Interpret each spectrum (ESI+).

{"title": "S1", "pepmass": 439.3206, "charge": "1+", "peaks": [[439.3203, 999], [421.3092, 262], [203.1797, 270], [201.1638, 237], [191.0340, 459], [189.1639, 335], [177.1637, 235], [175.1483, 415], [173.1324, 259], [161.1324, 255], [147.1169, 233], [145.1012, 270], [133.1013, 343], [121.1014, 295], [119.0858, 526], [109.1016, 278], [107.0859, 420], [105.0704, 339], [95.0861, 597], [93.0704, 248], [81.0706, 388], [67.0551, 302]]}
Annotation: The ion is C29H43O3+. CE 27.5.
Assigned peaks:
  439.3203 = C29H43O3+ precursor
  203.1797 = C15H23+
  201.1638 = C15H21+
  189.1639 = C14H21+
  177.1637 = C13H21+
  175.1483 = C13H19+
  173.1324 = C13H17+
  161.1324 = C12H17+
  147.1169 = C11H15+
  145.1012 = C11H13+
  133.1013 = C10H13+
  121.1014 = C9H13+
  119.0858 = C9H11+
  109.1016 = C8H13+
  107.0859 = C8H11+
  105.0704 = C8H9+
  95.0861 = C7H11+
  93.0704 = C7H9+
  81.0706 = C6H9+
  67.0551 = C5H7+

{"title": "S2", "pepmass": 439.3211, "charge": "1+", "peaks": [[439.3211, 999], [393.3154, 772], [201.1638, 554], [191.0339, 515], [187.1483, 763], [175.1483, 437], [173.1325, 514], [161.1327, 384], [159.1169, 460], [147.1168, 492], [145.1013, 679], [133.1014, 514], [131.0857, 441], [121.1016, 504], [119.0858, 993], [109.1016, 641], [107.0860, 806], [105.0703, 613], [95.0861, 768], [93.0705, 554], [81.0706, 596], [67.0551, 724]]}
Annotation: The ion is C29H43O3+. CE 27.5.
Assigned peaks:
  439.3211 = C29H43O3+ precursor
  393.3154 = C28H41O+ loss of CH2O2
  201.1638 = C15H21+
  187.1483 = C14H19+
  175.1483 = C13H19+
  173.1325 = C13H17+
  161.1327 = C12H17+
  159.1169 = C12H15+
  147.1168 = C11H15+
  145.1013 = C11H13+
  133.1014 = C10H13+
  131.0857 = C10H11+
  121.1016 = C9H13+
  119.0858 = C9H11+
  109.1016 = C8H13+
  107.0860 = C8H11+
  105.0703 = C8H9+
  95.0861 = C7H11+
  93.0705 = C7H9+
  81.0706 = C6H9+
  67.0551 = C5H7+

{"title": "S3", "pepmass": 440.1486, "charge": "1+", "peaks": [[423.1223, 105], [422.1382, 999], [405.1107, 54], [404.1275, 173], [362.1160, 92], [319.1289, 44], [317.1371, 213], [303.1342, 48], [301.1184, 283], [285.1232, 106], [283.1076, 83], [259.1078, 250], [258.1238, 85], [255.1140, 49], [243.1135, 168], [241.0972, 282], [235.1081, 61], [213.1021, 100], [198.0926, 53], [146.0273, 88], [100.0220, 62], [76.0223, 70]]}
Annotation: Ion C19H26N3O7S+, likely [M+H]+ of C19H25N3O7S; structure open. CE 27.5.
Assigned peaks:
  423.1223 = C19H23N2O7S+ loss of NH3
  422.1382 = C19H24N3O6S+ loss of H2O
  404.1275 = C19H22N3O5S+ loss of 2 H2O
  319.1289 = C16H19N2O5+
  317.1371 = C16H19N3O4+•
  303.1342 = C16H19N2O4+
  301.1184 = C16H17N2O4+
  285.1232 = C16H17N2O3+
  283.1076 = C16H15N2O3+
  259.1078 = C14H15N2O3+
  258.1238 = C14H16N3O2+
  243.1135 = C14H15N2O2+
  241.0972 = C14H13N2O2+
  235.1081 = C12H15N2O3+
  213.1021 = C13H13N2O+
  198.0926 = C13H12NO+
  146.0273 = C5H8NO2S+
  100.0220 = C4H6NS+
  76.0223 = C2H6NS+

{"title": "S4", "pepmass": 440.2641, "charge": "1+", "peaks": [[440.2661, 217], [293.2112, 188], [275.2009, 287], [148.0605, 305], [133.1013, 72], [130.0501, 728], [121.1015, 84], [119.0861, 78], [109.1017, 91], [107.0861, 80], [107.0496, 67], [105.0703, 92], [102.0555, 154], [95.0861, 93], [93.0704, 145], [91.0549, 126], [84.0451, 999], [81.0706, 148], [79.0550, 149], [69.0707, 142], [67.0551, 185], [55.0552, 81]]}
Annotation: The ion is C23H38NO7+. Likely class: Carboxylic acids and derivatives. CE 27.5.
Assigned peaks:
  440.2661 = C23H38NO7+ precursor
  293.2112 = C18H29O3+
  275.2009 = C18H27O2+
  148.0605 = C5H10NO4+
  133.1013 = C10H13+
  130.0501 = C5H8NO3+
  121.1015 = C9H13+
  119.0861 = C9H11+
  109.1017 = C8H13+
  107.0861 = C8H11+
  107.0496 = C7H7O+
  105.0703 = C8H9+
  102.0555 = C4H8NO2+
  95.0861 = C7H11+
  93.0704 = C7H9+
  91.0549 = C7H7+
  84.0451 = C4H6NO+
  81.0706 = C6H9+
  79.0550 = C6H7+
  69.0707 = C5H9+
  67.0551 = C5H7+
  55.0552 = C4H7+

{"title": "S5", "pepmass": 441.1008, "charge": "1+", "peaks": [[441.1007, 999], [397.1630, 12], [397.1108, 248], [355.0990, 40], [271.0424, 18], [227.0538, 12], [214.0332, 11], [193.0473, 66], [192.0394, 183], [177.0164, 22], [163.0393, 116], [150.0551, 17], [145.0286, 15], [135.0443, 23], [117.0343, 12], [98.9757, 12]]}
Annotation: Ion C17H22NaO12+, likely [M+Na]+ of C17H22O12; structure open. Likely class: Organooxygen compounds. CE 27.5.
Structure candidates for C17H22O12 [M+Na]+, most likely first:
  COc1cc(O)cc(OC)c1OC1OC(COC(=O)CC(=O)O)C(O)C(O)C1O (in silico) (0.13)
  COc1cc(OC2OC(COC(=O)CC(=O)O)C(O)C(O)C2O)cc(OC)c1O (in silico) (0.11)
  something else (0.76)
Assigned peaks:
  441.1007 = C17H22NaO12+ precursor
  397.1108 = C16H22NaO10+ loss of CO2
  271.0424 = C9H12NaO8+
  227.0538 = C8H12NaO6+
  193.0473 = C8H10NaO4+
  192.0394 = C8H9NaO4+•
  177.0164 = C7H6NaO4+
  163.0393 = C9H7O3+
  145.0286 = C9H5O2+
  135.0443 = C8H7O2+
  117.0343 = C8H5O+

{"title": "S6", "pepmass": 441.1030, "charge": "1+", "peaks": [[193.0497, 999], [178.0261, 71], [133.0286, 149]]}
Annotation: Ion C19H21O12+, likely [M+H]+ of C19H20O12; structure open. CE 27.5.
Assigned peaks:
  193.0497 = C10H9O4+
  133.0286 = C8H5O2+

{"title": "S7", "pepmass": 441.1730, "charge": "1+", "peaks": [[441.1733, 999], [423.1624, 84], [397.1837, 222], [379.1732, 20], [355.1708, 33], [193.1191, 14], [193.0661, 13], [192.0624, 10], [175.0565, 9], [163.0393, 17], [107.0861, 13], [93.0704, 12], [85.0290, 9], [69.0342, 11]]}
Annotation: Ion C19H30NaO10+, likely [M+Na]+ of C19H30O10; structure open. CE 27.5.
Structure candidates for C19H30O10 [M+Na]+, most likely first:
  CC(C)C1=CC(OC2OC(COC(=O)CC(=O)O)C(O)C(O)C2O)C(C)(O)CC1 (0.12)
  C=CC(C)(O)CCC=C(C)COC1OC(COC(=O)CC(=O)O)C(O)C(O)C1O (in silico) (0.08)
  something else (0.80)
Assigned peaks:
  441.1733 = C19H30NaO10+ precursor
  423.1624 = C19H28NaO9+ loss of H2O
  397.1837 = C18H30NaO8+ loss of CO2
  379.1732 = C18H28NaO7+ loss of CH2O3
  193.0661 = C14H9O+
  163.0393 = C9H7O3+
  107.0861 = C8H11+
  93.0704 = C7H9+
  85.0290 = C4H5O2+
  69.0342 = C4H5O+

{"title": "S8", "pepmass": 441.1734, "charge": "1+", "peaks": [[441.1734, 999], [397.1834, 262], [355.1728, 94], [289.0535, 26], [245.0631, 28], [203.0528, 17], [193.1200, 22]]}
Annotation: Ion C19H30NaO10+, likely [M+Na]+ of C19H30O10; structure open. CE 27.5.
Assigned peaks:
  441.1734 = C19H30NaO10+ precursor
  397.1834 = C18H30NaO8+ loss of CO2
  355.1728 = C16H28NaO7+ loss of C3H2O3
  289.0535 = C9H14NaO9+
  245.0631 = C8H14NaO7+
  203.0528 = C6H12NaO6+
  193.1200 = C10H18NaO2+

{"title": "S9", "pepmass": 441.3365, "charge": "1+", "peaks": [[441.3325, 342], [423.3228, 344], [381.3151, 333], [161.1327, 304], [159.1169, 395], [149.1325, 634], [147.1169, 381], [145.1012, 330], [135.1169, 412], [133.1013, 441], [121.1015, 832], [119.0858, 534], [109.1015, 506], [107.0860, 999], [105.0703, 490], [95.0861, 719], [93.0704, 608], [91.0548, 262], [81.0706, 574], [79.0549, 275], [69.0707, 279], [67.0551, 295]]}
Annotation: The ion is C29H45O3+. CE 27.5.
Assigned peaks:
  441.3325 = C29H45O3+ precursor
  381.3151 = C27H41O+ loss of C2H4O2
  161.1327 = C12H17+
  159.1169 = C12H15+
  149.1325 = C11H17+
  147.1169 = C11H15+
  145.1012 = C11H13+
  135.1169 = C10H15+
  133.1013 = C10H13+
  121.1015 = C9H13+
  119.0858 = C9H11+
  109.1015 = C8H13+
  107.0860 = C8H11+
  105.0703 = C8H9+
  95.0861 = C7H11+
  93.0704 = C7H9+
  91.0548 = C7H7+
  81.0706 = C6H9+
  79.0549 = C6H7+
  69.0707 = C5H9+
  67.0551 = C5H7+

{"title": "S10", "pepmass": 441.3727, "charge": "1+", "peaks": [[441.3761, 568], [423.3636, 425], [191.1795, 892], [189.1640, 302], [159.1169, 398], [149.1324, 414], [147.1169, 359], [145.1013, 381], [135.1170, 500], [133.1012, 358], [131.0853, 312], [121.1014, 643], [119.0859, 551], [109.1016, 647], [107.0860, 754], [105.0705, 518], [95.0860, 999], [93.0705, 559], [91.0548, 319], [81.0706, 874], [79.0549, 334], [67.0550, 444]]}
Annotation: Ion C30H49O2+, likely [M+H]+ of C30H48O2; structure open. Likely class: Prenol lipids. CE 27.5.
Structure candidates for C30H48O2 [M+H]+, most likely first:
  Soyaspongenol C, CC1(C)C=CC2(C)CCC3(C)C(=CCC4C5(C)CCC(O)C(C)(CO)C5CCC43C)C2C1 (0.08)
  betulone, C=C(C)C1CCC2(CO)CCC3(C)C(CCC4C5(C)CCC(=O)C(C)(C)C5CCC43C)C12 (0.08)
  allobetulone, CC1(C)CCC23CCC4(C)C(CCC5C6(C)CCC(=O)C(C)(C)C6CCC54C)C2C1OC3 (0.06)
  something else (0.78)
Assigned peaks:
  441.3761 = C30H49O2+ precursor
  423.3636 = C30H47O+ loss of H2O
  191.1795 = C14H23+
  189.1640 = C14H21+
  159.1169 = C12H15+
  149.1324 = C11H17+
  147.1169 = C11H15+
  145.1013 = C11H13+
  135.1170 = C10H15+
  133.1012 = C10H13+
  131.0853 = C10H11+
  121.1014 = C9H13+
  119.0859 = C9H11+
  109.1016 = C8H13+
  107.0860 = C8H11+
  105.0705 = C8H9+
  95.0860 = C7H11+
  93.0705 = C7H9+
  91.0548 = C7H7+
  81.0706 = C6H9+
  79.0549 = C6H7+
  67.0550 = C5H7+

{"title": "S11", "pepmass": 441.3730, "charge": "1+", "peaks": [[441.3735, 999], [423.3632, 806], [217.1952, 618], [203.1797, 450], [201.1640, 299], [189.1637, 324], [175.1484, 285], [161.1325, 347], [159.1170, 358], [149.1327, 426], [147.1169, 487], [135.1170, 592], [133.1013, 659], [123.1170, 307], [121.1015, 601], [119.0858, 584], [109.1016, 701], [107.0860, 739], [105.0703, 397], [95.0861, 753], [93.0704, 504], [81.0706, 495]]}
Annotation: The ion is C30H49O2+. Likely class: Prenol lipids. CE 27.5.
Assigned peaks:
  441.3735 = C30H49O2+ precursor
  423.3632 = C30H47O+ loss of H2O
  217.1952 = C16H25+
  203.1797 = C15H23+
  201.1640 = C15H21+
  189.1637 = C14H21+
  175.1484 = C13H19+
  161.1325 = C12H17+
  159.1170 = C12H15+
  149.1327 = C11H17+
  147.1169 = C11H15+
  135.1170 = C10H15+
  133.1013 = C10H13+
  123.1170 = C9H15+
  121.1015 = C9H13+
  119.0858 = C9H11+
  109.1016 = C8H13+
  107.0860 = C8H11+
  105.0703 = C8H9+
  95.0861 = C7H11+
  93.0704 = C7H9+
  81.0706 = C6H9+

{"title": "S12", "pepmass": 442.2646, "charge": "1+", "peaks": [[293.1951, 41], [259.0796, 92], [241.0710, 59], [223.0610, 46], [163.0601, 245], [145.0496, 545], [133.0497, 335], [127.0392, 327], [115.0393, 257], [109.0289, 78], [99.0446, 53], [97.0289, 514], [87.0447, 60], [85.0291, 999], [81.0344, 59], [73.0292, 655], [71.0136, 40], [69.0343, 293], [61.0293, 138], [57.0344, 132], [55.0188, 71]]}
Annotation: C19H36O10, seen as [M+NH4]+. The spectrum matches 2-octoxy-6-[[(2S,3R,4S,5R)-3,4,5-trihydroxyoxan-2-yl]oxymethyl]oxane-3,4,5-triol, CCCCCCCCOC1OC(COC2OCC(O)C(O)C2O)C(O)C(O)C1O (MSI level 2). A positional isomer or stereoisomer could give the same spectrum. Class: Fatty Acyls. CE 27.5.
Assigned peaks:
  241.0710 = C11H13O6+
  223.0610 = C11H11O5+
  163.0601 = C6H11O5+
  145.0496 = C6H9O4+
  133.0497 = C5H9O4+
  127.0392 = C6H7O3+
  115.0393 = C5H7O3+
  109.0289 = C6H5O2+
  99.0446 = C5H7O2+
  97.0289 = C5H5O2+
  87.0447 = C4H7O2+
  85.0291 = C4H5O2+
  81.0344 = C5H5O+
  73.0292 = C3H5O2+
  69.0343 = C4H5O+
  61.0293 = C2H5O2+
  57.0344 = C3H5O+
  55.0188 = C3H3O+

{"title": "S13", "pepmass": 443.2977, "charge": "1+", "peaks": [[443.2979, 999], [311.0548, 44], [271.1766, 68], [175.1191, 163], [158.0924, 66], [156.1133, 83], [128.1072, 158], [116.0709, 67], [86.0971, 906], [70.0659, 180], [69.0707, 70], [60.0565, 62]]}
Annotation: Ion C20H39N6O5+, likely [M+H]+ of C20H38N6O5; structure open. CE 27.5.
Structure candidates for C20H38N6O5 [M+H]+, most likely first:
  Leupeptin acid, CC(=O)NC(CC(C)C)C(=O)NC(CC(C)C)C(=O)NC(CCCN=C(N)N)C(=O)O (0.30)
  something else (0.70)
Assigned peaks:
  443.2979 = C20H39N6O5+ precursor
  271.1766 = C12H23N4O3+
  175.1191 = C6H15N4O2+
  158.0924 = C6H12N3O2+
  156.1133 = C7H14N3O+
  128.1072 = C7H14NO+
  116.0709 = C5H10NO2+
  86.0971 = C5H12N+
  70.0659 = C4H8N+
  69.0707 = C5H9+

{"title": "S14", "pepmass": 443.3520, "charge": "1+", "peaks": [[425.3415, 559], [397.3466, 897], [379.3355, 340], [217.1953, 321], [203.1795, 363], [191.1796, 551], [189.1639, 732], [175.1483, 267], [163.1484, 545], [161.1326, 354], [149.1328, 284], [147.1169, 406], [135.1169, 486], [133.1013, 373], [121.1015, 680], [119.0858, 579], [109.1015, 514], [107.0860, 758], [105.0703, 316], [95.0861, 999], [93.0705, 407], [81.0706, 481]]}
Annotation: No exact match. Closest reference: Ursolic acid, CC1CCC2(C(=O)O)CCC3(C)C(=CCC4C5(C)CCC(O)C(C)(C)C5CCC43C)C2C1C ([M+H]+ 457.3676), shifted by -14.0157 (-CH2). That gives C29H46O3 ([M+H]+). Reads as one CH2 fewer (demethylated form or lower homolog). CE 27.5.
Assigned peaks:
  425.3415 = C29H45O2+ loss of H2O
  397.3466 = C28H45O+ loss of CH2O2
  379.3355 = C28H43+ loss of CH2O2 + H2O
  217.1953 = C16H25+
  203.1795 = C15H23+
  191.1796 = C14H23+
  189.1639 = C14H21+
  175.1483 = C13H19+
  163.1484 = C12H19+
  161.1326 = C12H17+
  149.1328 = C11H17+
  147.1169 = C11H15+
  135.1169 = C10H15+
  133.1013 = C10H13+
  121.1015 = C9H13+
  119.0858 = C9H11+
  109.1015 = C8H13+
  107.0860 = C8H11+
  105.0703 = C8H9+
  95.0861 = C7H11+
  93.0705 = C7H9+
  81.0706 = C6H9+

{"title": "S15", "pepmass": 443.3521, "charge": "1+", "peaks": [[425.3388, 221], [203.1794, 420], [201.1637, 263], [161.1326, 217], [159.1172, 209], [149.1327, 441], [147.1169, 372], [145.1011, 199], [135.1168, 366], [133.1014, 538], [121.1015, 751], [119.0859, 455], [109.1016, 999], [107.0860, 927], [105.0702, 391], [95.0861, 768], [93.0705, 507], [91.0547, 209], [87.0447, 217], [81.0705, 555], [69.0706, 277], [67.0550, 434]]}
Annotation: The ion is C29H47O3+. CE 27.5.
Assigned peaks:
  203.1794 = C15H23+
  201.1637 = C15H21+
  161.1326 = C12H17+
  159.1172 = C12H15+
  149.1327 = C11H17+
  147.1169 = C11H15+
  145.1011 = C11H13+
  135.1168 = C10H15+
  133.1014 = C10H13+
  121.1015 = C9H13+
  119.0859 = C9H11+
  109.1016 = C8H13+
  107.0860 = C8H11+
  105.0702 = C8H9+
  95.0861 = C7H11+
  93.0705 = C7H9+
  91.0547 = C7H7+
  87.0447 = C4H7O2+
  81.0705 = C6H9+
  69.0706 = C5H9+
  67.0550 = C5H7+

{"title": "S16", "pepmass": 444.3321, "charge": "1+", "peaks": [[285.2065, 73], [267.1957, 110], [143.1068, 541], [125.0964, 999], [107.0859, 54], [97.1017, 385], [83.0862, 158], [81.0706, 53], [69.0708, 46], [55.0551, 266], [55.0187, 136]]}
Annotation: Ion C24H46NO6+, likely [M+NH4]+ of C24H42O6; structure open. CE 27.5.
Structure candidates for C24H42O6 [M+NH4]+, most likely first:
  CCCCCC1CC(=O)OC(CCCCC)CC(=O)OC(CCCCC)CC(=O)O1 (in silico) (0.18)
  7,14,21-triethyl-1,8,15-trioxacyclohenicosane-2,9,16-trione, CCC1CCCCC(=O)OC(CC)CCCCC(=O)OC(CC)CCCCC(=O)O1 (0.05)
  something else (0.77)
Assigned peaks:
  285.2065 = C16H29O4+
  267.1957 = C16H27O3+
  143.1068 = C8H15O2+
  125.0964 = C8H13O+
  107.0859 = C8H11+
  97.1017 = C7H13+
  83.0862 = C6H11+
  81.0706 = C6H9+
  69.0708 = C5H9+
  55.0551 = C4H7+
  55.0187 = C3H3O+

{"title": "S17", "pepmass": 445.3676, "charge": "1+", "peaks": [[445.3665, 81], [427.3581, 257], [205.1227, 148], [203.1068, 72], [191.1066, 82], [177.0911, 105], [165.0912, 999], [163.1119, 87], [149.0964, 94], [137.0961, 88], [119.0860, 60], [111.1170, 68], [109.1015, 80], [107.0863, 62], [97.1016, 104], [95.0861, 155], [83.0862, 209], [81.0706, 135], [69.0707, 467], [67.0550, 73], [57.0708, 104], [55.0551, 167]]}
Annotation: The ion is C29H49O3+. Likely class: Prenol lipids. CE 27.5.
Assigned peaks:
  445.3665 = C29H49O3+ precursor
  427.3581 = C29H47O2+ loss of H2O
  205.1227 = C13H17O2+
  203.1068 = C13H15O2+
  191.1066 = C12H15O2+
  177.0911 = C11H13O2+
  165.0912 = C10H13O2+
  163.1119 = C11H15O+
  149.0964 = C10H13O+
  137.0961 = C9H13O+
  119.0860 = C9H11+
  111.1170 = C8H15+
  109.1015 = C8H13+
  107.0863 = C8H11+
  97.1016 = C7H13+
  95.0861 = C7H11+
  83.0862 = C6H11+
  81.0706 = C6H9+
  69.0707 = C5H9+
  67.0550 = C5H7+
  57.0708 = C4H9+
  55.0551 = C4H7+

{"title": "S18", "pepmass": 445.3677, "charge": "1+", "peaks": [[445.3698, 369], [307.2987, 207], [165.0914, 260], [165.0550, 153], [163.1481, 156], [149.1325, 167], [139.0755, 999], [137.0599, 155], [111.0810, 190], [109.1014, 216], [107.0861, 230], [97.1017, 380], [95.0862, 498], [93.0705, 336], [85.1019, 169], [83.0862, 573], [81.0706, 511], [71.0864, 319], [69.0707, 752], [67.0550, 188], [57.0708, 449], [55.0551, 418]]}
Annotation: The ion is C29H49O3+. CE 27.5.
Structure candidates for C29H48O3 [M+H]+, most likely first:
  Cc1c(C)c2c(c(C=O)c1O)CCC(C)(CCCC(C)CCCC(C)CCCC(C)C)O2 (0.08)
  CC(=CCC1=C(C)C(=O)C2(C)OC2(C)C1=O)CCCC(C)CCCC(C)CCCC(C)C (0.04)
  something else (0.88)
Assigned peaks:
  445.3698 = C29H49O3+ precursor
  165.0914 = C10H13O2+
  165.0550 = C9H9O3+
  163.1481 = C12H19+
  149.1325 = C11H17+
  139.0755 = C8H11O2+
  137.0599 = C8H9O2+
  111.0810 = C7H11O+
  109.1014 = C8H13+
  107.0861 = C8H11+
  97.1017 = C7H13+
  95.0862 = C7H11+
  93.0705 = C7H9+
  85.1019 = C6H13+
  83.0862 = C6H11+
  81.0706 = C6H9+
  71.0864 = C5H11+
  69.0707 = C5H9+
  67.0550 = C5H7+
  57.0708 = C4H9+
  55.0551 = C4H7+

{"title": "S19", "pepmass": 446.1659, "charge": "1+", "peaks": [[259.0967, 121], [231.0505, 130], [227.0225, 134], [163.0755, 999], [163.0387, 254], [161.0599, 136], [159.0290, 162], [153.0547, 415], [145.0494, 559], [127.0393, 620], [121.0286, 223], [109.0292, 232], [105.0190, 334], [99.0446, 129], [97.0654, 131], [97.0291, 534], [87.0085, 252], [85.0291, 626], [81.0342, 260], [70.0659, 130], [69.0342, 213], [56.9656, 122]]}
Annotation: Ion C19H28NO11+, likely [M+NH4]+ of C19H24O11; structure open. CE 27.5.
Structure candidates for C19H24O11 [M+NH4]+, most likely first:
  COc1cc(C=CCO)ccc1OC1OC(COC(=O)CC(=O)O)C(O)C(O)C1O (in silico) (0.19)
  something else (0.81)
Assigned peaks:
  231.0505 = C9H11O7+
  163.0755 = C10H11O2+
  163.0387 = C9H7O3+
  161.0599 = C10H9O2+
  159.0290 = C6H7O5+
  153.0547 = C8H9O3+
  145.0494 = C6H9O4+
  127.0393 = C6H7O3+
  121.0286 = C7H5O2+
  109.0292 = C6H5O2+
  105.0190 = C3H5O4+
  99.0446 = C5H7O2+
  97.0654 = C6H9O+
  97.0291 = C5H5O2+
  87.0085 = C3H3O3+
  85.0291 = C4H5O2+
  81.0342 = C5H5O+
  69.0342 = C4H5O+

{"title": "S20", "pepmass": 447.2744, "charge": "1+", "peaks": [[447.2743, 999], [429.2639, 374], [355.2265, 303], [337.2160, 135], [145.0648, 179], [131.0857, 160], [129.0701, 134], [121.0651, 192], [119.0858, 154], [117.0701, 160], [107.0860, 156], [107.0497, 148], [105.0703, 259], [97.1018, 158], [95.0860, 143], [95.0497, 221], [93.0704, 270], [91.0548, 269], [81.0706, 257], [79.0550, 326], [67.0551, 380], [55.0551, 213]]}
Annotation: The ion is C26H39O6+. CE 27.5.
Assigned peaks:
  447.2743 = C26H39O6+ precursor
  429.2639 = C26H37O5+ loss of H2O
  355.2265 = C23H31O3+ loss of C3H8O3
  337.2160 = C23H29O2+
  145.0648 = C10H9O+
  131.0857 = C10H11+
  129.0701 = C10H9+
  121.0651 = C8H9O+
  119.0858 = C9H11+
  117.0701 = C9H9+
  107.0860 = C8H11+
  107.0497 = C7H7O+
  105.0703 = C8H9+
  97.1018 = C7H13+
  95.0860 = C7H11+
  95.0497 = C6H7O+
  93.0704 = C7H9+
  91.0548 = C7H7+
  81.0706 = C6H9+
  79.0550 = C6H7+
  67.0551 = C5H7+
  55.0551 = C4H7+

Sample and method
Study organism: Coffea arabica
Instrument: Q Exactive
Project: Reference metabolome of Coffea arabica, several tissues, redundant spectra removed
